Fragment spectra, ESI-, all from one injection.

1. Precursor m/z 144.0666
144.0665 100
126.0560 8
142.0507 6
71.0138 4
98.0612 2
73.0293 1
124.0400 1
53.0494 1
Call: The ion is C6H10NO3-. Estimated probability 1.00. Collision energy 27.5.
Peak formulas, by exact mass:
- 144.0665 C6H10NO3- (precursor)
- 126.0560 C6H8NO2- (H2O lost)
- 98.0612 C5H8NO- (CH2O2 lost)
- 73.0293 C3H5O2- (C3H5NO lost)
- 71.0138 C3H3O2- (C3H7NO lost)

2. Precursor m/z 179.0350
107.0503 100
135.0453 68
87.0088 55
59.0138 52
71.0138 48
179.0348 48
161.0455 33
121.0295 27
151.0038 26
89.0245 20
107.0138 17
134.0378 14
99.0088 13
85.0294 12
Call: The ion is C9H7O4-. Estimated probability 0.99. Collision energy 27.5.
Peak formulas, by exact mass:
- 179.0348 C9H7O4- (precursor)
- 135.0453 C8H7O2- (CO2 lost)
- 134.0378 C8H6O2-•
- 121.0295 C7H5O2- (C2H2O2 lost)
- 107.0503 C7H7O- (C2O3 lost)
- 99.0088 C4H3O3- (C5H4O lost)
- 87.0088 C3H3O3- (C6H4O lost)
- 71.0138 C3H3O2-
- 59.0138 C2H3O2-

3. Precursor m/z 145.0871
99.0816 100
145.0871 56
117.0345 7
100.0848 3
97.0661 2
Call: The ion is C7H13O3-. Estimated probability 1.00. Collision energy 27.5.
Peak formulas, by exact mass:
- 145.0871 C7H13O3- (precursor)
- 99.0816 C6H11O- (CH2O2 lost)

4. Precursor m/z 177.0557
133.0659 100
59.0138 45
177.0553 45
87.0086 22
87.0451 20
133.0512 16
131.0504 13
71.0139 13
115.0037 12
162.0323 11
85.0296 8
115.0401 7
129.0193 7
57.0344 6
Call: The ion is C10H9O3-. Estimated probability 1.00. Collision energy 27.5.
Peak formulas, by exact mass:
- 177.0553 C10H9O3- (precursor)
- 162.0323 C9H6O3-•
- 133.0659 C9H9O- (CO2 lost)
- 131.0504 C9H7O- (CH2O2 lost)
- 87.0086 C3H3O3- (C7H6 lost)
- 85.0296 C4H5O2- (C6H4O lost)
- 71.0139 C3H3O2-
- 59.0138 C2H3O2-
- 57.0344 C3H5O-

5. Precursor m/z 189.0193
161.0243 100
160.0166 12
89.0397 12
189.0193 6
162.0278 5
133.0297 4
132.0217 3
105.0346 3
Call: Ion C10H5O4-, likely [M-H]- of C10H6O4; structure open. Estimated probability 1.00. Collision energy 27.5.
Ranked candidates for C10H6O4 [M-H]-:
- Ayapin, O=c1ccc2cc3c(cc2o1)OCO3 (0.14)
- 5,8-Dihydroxy-1,4-naphthoquinone, O=C1C=CC(=O)c2c(O)ccc(O)c21 (0.06)
- 7-hydroxy-1-oxo-1H-isochromene-3-carbaldehyde, O=Cc1cc2ccc(O)cc2c(=O)o1 (0.05)
- 6H-cyclopenta[g][1,3]benzodioxole-7,8-dione, O=C1Cc2ccc3c(c2C1=O)OCO3 (0.05)
- 5,8-dihydroxynaphthalene-1,2-dione, O=C1C=Cc2c(O)ccc(O)c2C1=O (0.03)
- other (0.67)
Peak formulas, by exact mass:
- 189.0193 C10H5O4- (precursor)
- 161.0243 C9H5O3- (CO lost)
- 133.0297 C8H5O2- (C2O2 lost)
- 89.0397 C7H5- (C3O4 lost)

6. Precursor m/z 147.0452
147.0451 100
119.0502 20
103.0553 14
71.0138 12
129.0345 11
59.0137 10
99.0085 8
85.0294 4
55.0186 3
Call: The ion is C9H7O2-. Estimated probability 1.00. Collision energy 27.5.
Peak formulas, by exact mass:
- 147.0451 C9H7O2- (precursor)
- 129.0345 C9H5O- (H2O lost)
- 119.0502 C8H7O- (CO lost)
- 103.0553 C8H7- (CO2 lost)
- 71.0138 C3H3O2- (C6H4 lost)
- 59.0137 C2H3O2- (C7H4 lost)
- 55.0186 C3H3O- (C6H4O lost)

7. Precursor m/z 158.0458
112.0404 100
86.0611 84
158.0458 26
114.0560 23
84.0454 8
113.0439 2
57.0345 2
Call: The ion is C6H8NO4-. Estimated probability 1.00. Collision energy 27.5.
Peak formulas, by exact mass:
- 158.0458 C6H8NO4- (precursor)
- 114.0560 C5H8NO2- (CO2 lost)
- 112.0404 C5H6NO2- (CH2O2 lost)
- 86.0611 C4H8NO- (C2O3 lost)
- 84.0454 C4H6NO- (C2H2O3 lost)

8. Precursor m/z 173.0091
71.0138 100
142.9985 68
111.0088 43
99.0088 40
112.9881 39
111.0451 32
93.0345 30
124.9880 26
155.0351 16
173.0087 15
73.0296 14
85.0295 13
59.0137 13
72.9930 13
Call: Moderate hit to Dehydroascorbic acid, C(O)C(O)C1OC(=O)C(=O)C1=O; C6H6O6 as [M-H]-. The formula is firmer than the structure. Belongs to Organoheterocyclic compounds / Lactones. Collision energy 27.5.
Peak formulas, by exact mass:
- 173.0087 C6H5O6- (precursor)
- 142.9985 C5H3O5- (CH2O lost)
- 112.9881 C4HO4- (C2H4O2 lost)
- 111.0088 C5H3O3- (CH2O3 lost)
- 99.0088 C4H3O3- (C2H2O3 lost)
- 85.0295 C4H5O2- (C2O4 lost)
- 73.0296 C3H5O2- (C3O4 lost)
- 72.9930 C2HO3-
- 71.0138 C3H3O2-
- 59.0137 C2H3O2-

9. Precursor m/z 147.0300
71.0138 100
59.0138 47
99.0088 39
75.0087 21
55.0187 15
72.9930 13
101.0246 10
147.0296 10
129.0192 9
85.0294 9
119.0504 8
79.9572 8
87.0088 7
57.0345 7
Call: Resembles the [M-H-H2O]- spectrum of Gluconic acid (O=C(O)C(O)C(O)C(O)C(O)CO, m/z 177.0405); the precursor differs by -CH2O. (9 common, 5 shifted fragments) Ion formula C5H7O5-. Treat the relationship as a lead only. Collision energy 27.5.
Peak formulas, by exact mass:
- 147.0296 C5H7O5- (precursor)
- 129.0192 C5H5O4- (H2O lost)
- 101.0246 C4H5O3- (CH2O2 lost)
- 99.0088 C4H3O3- (CH4O2 lost)
- 87.0088 C3H3O3- (C2H4O2 lost)
- 85.0294 C4H5O2- (CH2O3 lost)
- 75.0087 C2H3O3- (C3H4O2 lost)
- 72.9930 C2HO3- (C3H6O2 lost)
- 71.0138 C3H3O2- (C2H4O3 lost)
- 59.0138 C2H3O2- (C3H4O3 lost)
- 57.0345 C3H5O- (C2H2O4 lost)
- 55.0187 C3H3O- (C2H4O4 lost)

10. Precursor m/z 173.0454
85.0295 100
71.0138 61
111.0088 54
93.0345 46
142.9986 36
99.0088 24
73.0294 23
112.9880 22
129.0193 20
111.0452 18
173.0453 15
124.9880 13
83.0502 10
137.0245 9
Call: The ion is C7H9O5-. Estimated probability 1.00. Collision energy 27.5.
Peak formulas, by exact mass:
- 173.0453 C7H9O5- (precursor)
- 142.9986 C5H3O5- (C2H6 lost)
- 137.0245 C7H5O3- (2 H2O lost)
- 129.0193 C5H5O4- (C2H4O lost)
- 112.9880 C4HO4- (C3H8O lost)
- 111.0452 C6H7O2- (CH2O3 lost)
- 111.0088 C5H3O3- (C2H6O2 lost)
- 99.0088 C4H3O3- (C3H6O2 lost)
- 93.0345 C6H5O- (CH4O4 lost)
- 85.0295 C4H5O2- (C3H4O3 lost)
- 83.0502 C5H7O- (C2H2O4 lost)
- 73.0294 C3H5O2-
- 71.0138 C3H3O2-

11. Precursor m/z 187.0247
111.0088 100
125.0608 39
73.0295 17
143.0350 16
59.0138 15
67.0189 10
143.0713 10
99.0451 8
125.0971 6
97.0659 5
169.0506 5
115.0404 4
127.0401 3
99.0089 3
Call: Ion C7H7O6-, likely [M-H]- of C7H8O6; structure open. Estimated probability 0.95. Collision energy 27.5.
Ranked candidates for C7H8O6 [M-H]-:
- 2-(methoxycarbonylmethyl)but-2-enedioic acid, COC(=O)CC(=CC(=O)O)C(=O)O (0.08)
- 3-(methoxycarbonyl)pent-2-enedioic acid, COC(=O)C(=CC(=O)O)CC(=O)O (0.04)
- other (0.88)
Peak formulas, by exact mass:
- 143.0350 C6H7O4- (CO2 lost)
- 115.0404 C5H7O3- (C2O3 lost)
- 111.0088 C5H3O3- (C2H4O3 lost)
- 99.0451 C5H7O2- (C2O4 lost)
- 73.0295 C3H5O2-
- 67.0189 C4H3O-
- 59.0138 C2H3O2-

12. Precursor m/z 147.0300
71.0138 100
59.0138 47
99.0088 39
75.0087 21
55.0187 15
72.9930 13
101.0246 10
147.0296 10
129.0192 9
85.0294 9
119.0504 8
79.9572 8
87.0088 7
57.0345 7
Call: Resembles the [M-H-H2O]- spectrum of Gluconic acid (O=C(O)C(O)C(O)C(O)C(O)CO, m/z 177.0405); the precursor differs by -CH2O. (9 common, 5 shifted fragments) Ion formula C5H7O5-. The formula is firmer than the structure. Collision energy 27.5.
Peak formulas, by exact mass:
- 147.0296 C5H7O5- (precursor)
- 129.0192 C5H5O4- (H2O lost)
- 101.0246 C4H5O3- (CH2O2 lost)
- 99.0088 C4H3O3- (CH4O2 lost)
- 87.0088 C3H3O3- (C2H4O2 lost)
- 85.0294 C4H5O2- (CH2O3 lost)
- 75.0087 C2H3O3- (C3H4O2 lost)
- 72.9930 C2HO3- (C3H6O2 lost)
- 71.0138 C3H3O2- (C2H4O3 lost)
- 59.0138 C2H3O2- (C3H4O3 lost)
- 57.0345 C3H5O- (C2H2O4 lost)
- 55.0187 C3H3O- (C2H4O4 lost)

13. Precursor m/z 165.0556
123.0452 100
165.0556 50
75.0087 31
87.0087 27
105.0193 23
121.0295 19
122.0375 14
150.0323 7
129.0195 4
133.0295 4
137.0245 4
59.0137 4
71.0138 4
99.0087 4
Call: The ion is C9H9O3-. Estimated probability 1.00. Collision energy 27.5.
Peak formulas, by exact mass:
- 165.0556 C9H9O3- (precursor)
- 137.0245 C7H5O3- (C2H4 lost)
- 133.0295 C8H5O2- (CH4O lost)
- 123.0452 C7H7O2- (C2H2O lost)
- 122.0375 C7H6O2-•
- 121.0295 C7H5O2- (C2H4O lost)
- 87.0087 C3H3O3- (C6H6 lost)
- 75.0087 C2H3O3- (C7H6 lost)

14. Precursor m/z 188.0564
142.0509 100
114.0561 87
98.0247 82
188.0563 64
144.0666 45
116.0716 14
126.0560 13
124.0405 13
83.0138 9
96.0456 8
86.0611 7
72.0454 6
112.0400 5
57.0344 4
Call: The ion is C7H10NO5-. Estimated probability 0.99. Collision energy 27.5.
Peak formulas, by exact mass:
- 188.0563 C7H10NO5- (precursor)
- 144.0666 C6H10NO3- (CO2 lost)
- 142.0509 C6H8NO3- (CH2O2 lost)
- 126.0560 C6H8NO2- (CH2O3 lost)
- 124.0405 C6H6NO2- (CH2O2 + H2O lost)
- 116.0716 C5H10NO2- (C2O3 lost)
- 114.0561 C5H8NO2- (C2H2O3 lost)
- 112.0400 C5H6NO2- (C2H4O3 lost)
- 98.0247 C4H4NO2- (C3H6O3 lost)
- 96.0456 C5H6NO- (C2H4O4 lost)
- 86.0611 C4H8NO-
- 83.0138 C4H3O2-
- 72.0454 C3H6NO-
- 57.0344 C3H5O-

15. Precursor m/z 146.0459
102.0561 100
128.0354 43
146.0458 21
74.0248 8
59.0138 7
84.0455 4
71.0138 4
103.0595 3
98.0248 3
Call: Best structure, with high confidence: glutamic acid, NC(CCC(=O)O)C(=O)O (C5H9NO4, [M-H]-). Likely class: Carboxylic acids and derivatives. Estimated probability 0.94. Collision energy 27.5.
Ranked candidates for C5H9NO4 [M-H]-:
- glutamic acid, NC(CCC(=O)O)C(=O)O (0.94)
- other (0.06)
Peak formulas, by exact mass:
- 146.0458 C5H8NO4- (precursor)
- 128.0354 C5H6NO3- (H2O lost)
- 102.0561 C4H8NO2- (CO2 lost)
- 74.0248 C2H4NO2- glycinate
- 59.0138 C2H3O2- acetate or sugar cross-ring ion

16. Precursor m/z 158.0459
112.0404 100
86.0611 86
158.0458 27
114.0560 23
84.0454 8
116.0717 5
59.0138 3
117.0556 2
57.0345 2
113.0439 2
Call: The ion is C6H8NO4-. Estimated probability 1.00. Collision energy 27.5.
Peak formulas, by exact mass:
- 158.0458 C6H8NO4- (precursor)
- 114.0560 C5H8NO2- (CO2 lost)
- 112.0404 C5H6NO2- (CH2O2 lost)
- 86.0611 C4H8NO- (C2O3 lost)
- 84.0454 C4H6NO- (C2H2O3 lost)

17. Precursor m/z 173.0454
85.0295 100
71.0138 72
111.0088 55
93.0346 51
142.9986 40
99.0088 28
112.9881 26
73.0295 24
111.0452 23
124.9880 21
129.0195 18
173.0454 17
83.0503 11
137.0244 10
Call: The ion is C7H9O5-. Estimated probability 1.00. Collision energy 27.5.
Peak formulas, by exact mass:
- 173.0454 C7H9O5- (precursor)
- 142.9986 C5H3O5- (C2H6 lost)
- 137.0244 C7H5O3- (2 H2O lost)
- 129.0195 C5H5O4- (C2H4O lost)
- 112.9881 C4HO4- (C3H8O lost)
- 111.0452 C6H7O2- (CH2O3 lost)
- 111.0088 C5H3O3- (C2H6O2 lost)
- 99.0088 C4H3O3- (C3H6O2 lost)
- 93.0346 C6H5O- (CH4O4 lost)
- 85.0295 C4H5O2- (C3H4O3 lost)
- 83.0503 C5H7O- (C2H2O4 lost)
- 73.0295 C3H5O2-
- 71.0138 C3H3O2-

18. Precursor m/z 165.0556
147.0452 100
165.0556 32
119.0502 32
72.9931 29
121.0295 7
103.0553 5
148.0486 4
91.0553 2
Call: [M-H]- of 3-phenyllactic acid (C9H10O3); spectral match. O=C(O)C(O)Cc1ccccc1 Alternative with the same formula: Tropic acid (O=C(O)C(CO)c1ccccc1). Compound class: Phenylpropanoids and polyketides / Phenylpropanoic acids. Collision energy 27.5.
Peak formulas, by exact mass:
- 165.0556 C9H9O3- (precursor)
- 147.0452 C9H7O2- (H2O lost)
- 119.0502 C8H7O- (CH2O2 lost)
- 103.0553 C8H7- (CH2O3 lost)
- 91.0553 C7H7- (C2H2O3 lost)
- 72.9931 C2HO3- (C7H8 lost)

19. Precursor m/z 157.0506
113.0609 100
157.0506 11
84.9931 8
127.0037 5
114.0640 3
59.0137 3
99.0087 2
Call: Ion C7H9O4-, likely [M-H]- of C7H10O4; structure open. Estimated probability 0.98. Collision energy 27.5.
Ranked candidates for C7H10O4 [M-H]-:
- 2-ethylpent-2-enedioic acid, CCC(=CCC(=O)O)C(=O)O (0.08)
- hept-2-enedioic acid, O=C(O)C=CCCCC(=O)O (0.06)
- other (0.86)
Peak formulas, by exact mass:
- 157.0506 C7H9O4- (precursor)
- 127.0037 C5H3O4- (C2H6 lost)
- 113.0609 C6H9O2- (CO2 lost)
- 84.9931 C3HO3- (C4H8O lost)

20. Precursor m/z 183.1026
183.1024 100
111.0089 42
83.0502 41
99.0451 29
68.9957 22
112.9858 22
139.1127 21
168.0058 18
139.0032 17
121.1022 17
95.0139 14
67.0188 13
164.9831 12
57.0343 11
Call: The ion is C10H15O3-. Estimated probability 0.99. Collision energy 27.5.
Peak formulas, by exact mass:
- 183.1024 C10H15O3- (precursor)
- 139.1127 C9H15O- (CO2 lost)
- 121.1022 C9H13- (CH2O3 lost)
- 111.0089 C5H3O3- (C5H12 lost)
- 99.0451 C5H7O2- (C5H8O lost)
- 95.0139 C5H3O2- (C5H12O lost)
- 83.0502 C5H7O-
- 67.0188 C4H3O-
- 57.0343 C3H5O-

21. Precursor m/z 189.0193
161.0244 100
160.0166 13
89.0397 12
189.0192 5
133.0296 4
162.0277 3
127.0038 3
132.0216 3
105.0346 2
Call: Ion C10H5O4-, likely [M-H]- of C10H6O4; structure open. Estimated probability 1.00. Collision energy 27.5.
Ranked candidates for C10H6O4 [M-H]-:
- Ayapin, O=c1ccc2cc3c(cc2o1)OCO3 (0.14)
- 5,8-Dihydroxy-1,4-naphthoquinone, O=C1C=CC(=O)c2c(O)ccc(O)c21 (0.06)
- 7-hydroxy-1-oxo-1H-isochromene-3-carbaldehyde, O=Cc1cc2ccc(O)cc2c(=O)o1 (0.05)
- 6H-cyclopenta[g][1,3]benzodioxole-7,8-dione, O=C1Cc2ccc3c(c2C1=O)OCO3 (0.05)
- 5,8-dihydroxynaphthalene-1,2-dione, O=C1C=Cc2c(O)ccc(O)c2C1=O (0.03)
- other (0.67)
Peak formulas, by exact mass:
- 189.0192 C10H5O4- (precursor)
- 161.0244 C9H5O3- (CO lost)
- 89.0397 C7H5- (C3O4 lost)

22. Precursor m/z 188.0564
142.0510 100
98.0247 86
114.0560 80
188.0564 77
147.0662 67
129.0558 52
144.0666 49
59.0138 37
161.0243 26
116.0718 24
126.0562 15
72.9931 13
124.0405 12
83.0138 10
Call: The ion is C7H10NO5-. Estimated probability 0.99. Collision energy 27.5.
Peak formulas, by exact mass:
- 188.0564 C7H10NO5- (precursor)
- 144.0666 C6H10NO3- (CO2 lost)
- 142.0510 C6H8NO3- (CH2O2 lost)
- 129.0558 C6H9O3- (CHNO2 lost)
- 126.0562 C6H8NO2- (CH2O3 lost)
- 124.0405 C6H6NO2- (CH2O2 + H2O lost)
- 116.0718 C5H10NO2- (C2O3 lost)
- 114.0560 C5H8NO2- (C2H2O3 lost)
- 98.0247 C4H4NO2- (C3H6O3 lost)
- 83.0138 C4H3O2-
- 72.9931 C2HO3-
- 59.0138 C2H3O2-

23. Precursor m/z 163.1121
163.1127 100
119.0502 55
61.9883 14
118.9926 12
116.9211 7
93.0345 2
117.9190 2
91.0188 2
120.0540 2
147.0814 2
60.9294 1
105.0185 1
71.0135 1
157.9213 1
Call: The ion is C11H15O-. Estimated probability 0.91. Collision energy 27.5.
Peak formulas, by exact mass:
- 163.1127 C11H15O- (precursor)
- 119.0502 C8H7O- (C3H8 lost)
- 93.0345 C6H5O- (C5H10 lost)

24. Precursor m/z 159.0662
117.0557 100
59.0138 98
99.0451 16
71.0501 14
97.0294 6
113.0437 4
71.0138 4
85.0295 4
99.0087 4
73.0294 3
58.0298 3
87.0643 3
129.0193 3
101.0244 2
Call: The ion is C7H11O4-. Estimated probability 1.00. Collision energy 27.5.
Peak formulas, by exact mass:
- 117.0557 C5H9O3- (C2H2O lost)
- 99.0451 C5H7O2- (C2H4O2 lost)
- 97.0294 C5H5O2- (C2H6O2 lost)
- 71.0501 C4H7O- (C3H4O3 lost)
- 71.0138 C3H3O2- (C4H8O2 lost)
- 59.0138 C2H3O2-

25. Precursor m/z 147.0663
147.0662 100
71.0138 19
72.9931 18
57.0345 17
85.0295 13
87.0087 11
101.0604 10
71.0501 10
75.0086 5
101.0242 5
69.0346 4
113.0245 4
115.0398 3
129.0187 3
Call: The ion is C6H11O4-. Estimated probability 1.00. Collision energy 27.5.
Peak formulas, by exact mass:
- 147.0662 C6H11O4- (precursor)
- 115.0398 C5H7O3- (CH4O lost)
- 113.0245 C5H5O3- (CH6O lost)
- 101.0604 C5H9O2- (CH2O2 lost)
- 101.0242 C4H5O3- (C2H6O lost)
- 87.0087 C3H3O3- (C3H8O lost)
- 85.0295 C4H5O2- (C2H6O2 lost)
- 75.0086 C2H3O3- (C4H8O lost)
- 72.9931 C2HO3- (C4H10O lost)
- 71.0501 C4H7O- (C2H4O3 lost)
- 71.0138 C3H3O2- (C3H8O2 lost)
- 69.0346 C4H5O- (C2H6O3 lost)
- 57.0345 C3H5O- (C3H6O3 lost)

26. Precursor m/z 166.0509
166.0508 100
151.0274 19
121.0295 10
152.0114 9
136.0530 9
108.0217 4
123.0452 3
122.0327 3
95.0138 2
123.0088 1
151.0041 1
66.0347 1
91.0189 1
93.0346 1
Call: Ion C8H8NO3-, likely [M-H]- of C8H9NO3; structure open. Likely class: Phenols. Estimated probability 1.00. Collision energy 27.5.
Ranked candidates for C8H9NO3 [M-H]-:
- 4-ethyl-2-nitrophenol, CCc1ccc(O)c([N+](=O)[O-])c1 (0.16)
- other (0.84)
Peak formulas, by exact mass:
- 166.0508 C8H8NO3- (precursor)
- 151.0274 C7H5NO3-•
- 123.0452 C7H7O2- (HNCO lost)
- 121.0295 C7H5O2- (CH3NO lost)
- 108.0217 C6H4O2-•
- 95.0138 C5H3O2- (C3H5NO lost)
- 66.0347 C4H4N-

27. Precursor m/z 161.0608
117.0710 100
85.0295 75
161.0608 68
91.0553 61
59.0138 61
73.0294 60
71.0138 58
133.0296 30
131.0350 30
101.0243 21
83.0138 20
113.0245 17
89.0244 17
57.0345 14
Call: The ion is C10H9O2-. Estimated probability 1.00. Collision energy 27.5.
Peak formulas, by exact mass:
- 161.0608 C10H9O2- (precursor)
- 133.0296 C8H5O2- (C2H4 lost)
- 117.0710 C9H9- (CO2 lost)
- 91.0553 C7H7- (C3H2O2 lost)
- 85.0295 C4H5O2- (C6H4 lost)
- 83.0138 C4H3O2- (C6H6 lost)
- 73.0294 C3H5O2- (C7H4 lost)
- 71.0138 C3H3O2- (C7H6 lost)
- 59.0138 C2H3O2-
- 57.0345 C3H5O-

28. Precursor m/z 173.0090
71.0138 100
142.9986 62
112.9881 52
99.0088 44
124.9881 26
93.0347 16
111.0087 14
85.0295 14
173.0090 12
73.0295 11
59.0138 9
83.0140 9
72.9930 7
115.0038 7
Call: [M-H]-, C6H6O6, O=C1OC(C(O)CO)C(=O)C1=O, Dehydroascorbic acid [level 2] Regioisomers cannot be ruled out by MS2. Class: Organoheterocyclic compounds > Lactones. Collision energy 27.5.
Peak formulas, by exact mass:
- 173.0090 C6H5O6- (precursor)
- 142.9986 C5H3O5- (CH2O lost)
- 115.0038 C4H3O4- (C2H2O2 lost)
- 112.9881 C4HO4- (*C1OC(=O)C(=O)C1=O)
- 111.0087 C5H3O3- (CH2O3 lost)
- 99.0088 C4H3O3- (C2H2O3 lost)
- 85.0295 C4H5O2- (C2O4 lost)
- 83.0140 C4H3O2- (C2H2O4 lost)
- 73.0295 C3H5O2- (C3O4 lost)
- 72.9930 C2HO3-
- 71.0138 C3H3O2-
- 59.0138 C2H3O2- acetate or sugar cross-ring ion

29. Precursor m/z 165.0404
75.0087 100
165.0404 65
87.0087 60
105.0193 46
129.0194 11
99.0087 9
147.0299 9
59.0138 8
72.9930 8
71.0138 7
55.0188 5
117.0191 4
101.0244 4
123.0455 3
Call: The ion is C5H9O6-. Estimated probability 1.00. Collision energy 27.5.
Peak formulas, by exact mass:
- 165.0404 C5H9O6- (precursor)
- 147.0299 C5H7O5- (H2O lost)
- 129.0194 C5H5O4- (2 H2O lost)
- 105.0193 C3H5O4- (C2H4O2 lost)
- 99.0087 C4H3O3- (CH6O3 lost)
- 87.0087 C3H3O3- (C2H6O3 lost)
- 75.0087 C2H3O3- (C3H6O3 lost)
- 72.9930 C2HO3- (C3H8O3 lost)
- 71.0138 C3H3O2- (C2H6O4 lost)
- 59.0138 C2H3O2-
- 55.0188 C3H3O-

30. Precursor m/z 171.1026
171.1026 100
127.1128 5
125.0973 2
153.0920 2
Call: The ion is C9H15O3-. Estimated probability 1.00. Collision energy 27.5.
Peak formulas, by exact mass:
- 171.1026 C9H15O3- (precursor)
- 153.0920 C9H13O2- (H2O lost)
- 127.1128 C8H15O- (CO2 lost)
- 125.0973 C8H13O- (CH2O2 lost)

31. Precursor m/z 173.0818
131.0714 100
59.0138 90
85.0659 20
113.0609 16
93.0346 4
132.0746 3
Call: The ion is C8H13O4-. Estimated probability 1.00. Collision energy 27.5.
Peak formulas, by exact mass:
- 131.0714 C6H11O3- (C2H2O lost)
- 113.0609 C6H9O2- (C2H4O2 lost)
- 85.0659 C5H9O- (C3H4O3 lost)
- 59.0138 C2H3O2-

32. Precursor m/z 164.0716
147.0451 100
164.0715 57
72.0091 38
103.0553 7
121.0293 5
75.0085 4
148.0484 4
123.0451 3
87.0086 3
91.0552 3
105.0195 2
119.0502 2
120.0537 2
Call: Level 2: Phenylalanine | C9H11NO2 | [M-H]- | NC(Cc1ccccc1)C(=O)O. Class: Organic acids and derivatives / Carboxylic acids and derivatives. Collision energy 27.5.
Peak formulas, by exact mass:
- 164.0715 C9H10NO2- (precursor)
- 147.0451 C9H7O2- (NH3 lost)
- 91.0552 C7H7- (*Cc1ccccc1)
- 72.0091 C2H2NO2- (C7H8 lost)

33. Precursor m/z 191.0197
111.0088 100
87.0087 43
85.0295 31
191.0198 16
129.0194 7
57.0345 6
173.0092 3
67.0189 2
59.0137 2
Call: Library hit: Citric acid; C6H8O7; [M-H]-; O=C(O)CC(O)(CC(=O)O)C(=O)O. Collision energy 27.5.
Peak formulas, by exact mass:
- 191.0198 C6H7O7- (precursor)
- 173.0092 C6H5O6- (H2O lost)
- 129.0194 C5H5O4- (CH2O3 lost)
- 111.0088 C5H3O3- (CH4O4 lost)
- 87.0087 C3H3O3-
- 85.0295 C4H5O2-
- 57.0345 C3H5O-
